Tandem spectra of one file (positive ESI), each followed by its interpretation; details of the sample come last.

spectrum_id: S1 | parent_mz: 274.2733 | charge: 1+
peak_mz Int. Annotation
43.0543 106 C3H7+
44.0506 115
57.0704 27 C4H9+
71.0858 71 C5H11+
88.0755 9
106.0846 22
164.0695 26
187.1056 41
230.2465 39 C14H32NO+
257.0523 110
258.2687 21
274.2719 999 precursor
Annotation: Ion formula C16H36NO2+; adduct and structure open. Likely class: Fatty Acyls. Estimated probability 1.00. Observed at 5477 s.

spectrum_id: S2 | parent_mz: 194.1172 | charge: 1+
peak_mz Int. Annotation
58.0647 678 C3H8N+
60.0816 353 C3H10N+
107.0487 999 C7H7O+
107.0795 41
123.0432 214 C7H7O2+
135.0427 958 C8H7O2+
135.8537 44
137.0805 136
164.1050 108
175.9105 67
194.1173 216 precursor
Annotation: Ion formula C11H16NO2+; adduct and structure open. Estimated probability 1.00. Observed at 5672 s.
Chance of each structure for C11H16NO2 [M]+: 0.23 (4-carboxyphenyl)methyl-trimethylazanium, C[N+](C)(C)Cc1ccc(C(=O)O)cc1; 0.77 not listed

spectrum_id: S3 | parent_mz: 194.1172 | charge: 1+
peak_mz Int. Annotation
58.0643 194 C3H8N+
60.0441 114 C2H6NO+
72.9366 91
107.0492 349 C7H7O+
135.0437 999 C8H7O2+
194.1160 104 precursor
Annotation: Likely formula C11H15NO2 ([M+H]+, ion C11H16NO2+). Estimated probability 0.96. Observed at 5708 s.
Chance of each structure for C11H15NO2 [M+H]+: 0.30 Butyl 4-aminobenzoate, CCCCOC(=O)c1ccc(N)cc1; 0.09 pentyl pyridine-4-carboxylate, CCCCCOC(=O)c1ccncc1; 0.61 not listed

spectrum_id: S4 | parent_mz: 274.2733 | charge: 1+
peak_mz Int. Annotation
43.0543 211 C3H7+
57.0699 233 C4H9+
86.0598 198
88.0749 167
256.2585 205
257.2076 41
274.2729 999 precursor
Annotation: Ion formula C16H36NO2+; adduct and structure open. Estimated probability 1.00. Observed at 5818 s.

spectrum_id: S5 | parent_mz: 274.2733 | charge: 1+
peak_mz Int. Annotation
43.0557 40
55.0554 153 C4H7+
55.0819 11
70.0648 122
88.0762 240
102.0911 32
106.0849 67
122.0589 100
138.0350 20
173.0675 37
256.2576 12
274.2734 999 precursor
Annotation: Ion formula C16H36NO2+; adduct and structure open. Likely class: Fatty Acyls. Estimated probability 1.00. Observed at 5907 s.

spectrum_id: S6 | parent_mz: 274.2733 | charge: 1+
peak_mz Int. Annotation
57.0709 209 C4H9+
62.0603 202 C2H8NO+
87.0440 190 C4H7O2+
89.0954 78 C5H13O+
102.0904 105 C5H12NO+
106.0847 123
256.2657 74
274.2718 999 precursor
Annotation: Likely formula C16H35NO2 ([M+H]+, ion C16H36NO2+). Estimated probability 0.96. Observed at 5954 s.
Chance of each structure: 0.38 Lauryldiethanolamine, CCCCCCCCCCCCN(CCO)CCO as [M+H]+; 0.04 Methyl pentadecanoate, CCCCCCCCCCCCCCC(=O)OC as [M+NH4]+; 0.58 not listed

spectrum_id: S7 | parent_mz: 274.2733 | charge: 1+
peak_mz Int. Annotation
42.0342 138
43.0544 101 C3H7+
57.0671 42
69.0705 77 C5H9+
70.0655 192
88.0727 13
106.0854 121
135.1172 30 C10H15+
175.8552 60
256.2611 83
274.2737 999 precursor
Annotation: Ion formula C16H36NO2+; adduct and structure open. Likely class: Fatty Acyls. Estimated probability 1.00. Observed at 6003 s.

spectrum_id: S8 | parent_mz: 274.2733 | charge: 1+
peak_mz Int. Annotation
43.0540 116 C3H7+
57.0702 112 C4H9+
88.0759 418 C4H10NO+
102.0865 68
213.0608 138
256.1527 39
256.2499 25
274.2719 999 precursor
Annotation: Ion formula C16H36NO2+; adduct and structure open. Estimated probability 1.00. Observed at 6011 s.
Chance of each structure: 0.30 Palmitic acid, CCCCCCCCCCCCCCCC(=O)O as [M+NH4]+; 0.09 Lauryldiethanolamine, CCCCCCCCCCCCN(CCO)CCO as [M+H]+; 0.61 not listed

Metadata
Sample origin: Homo sapiens
Mass spectrometer: 6545 Q-TOF LC/MS
Sample: dose: 10 uL injection
Title: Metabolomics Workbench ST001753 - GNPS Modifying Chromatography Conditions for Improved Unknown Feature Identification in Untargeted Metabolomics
Tags: GNPS
Repository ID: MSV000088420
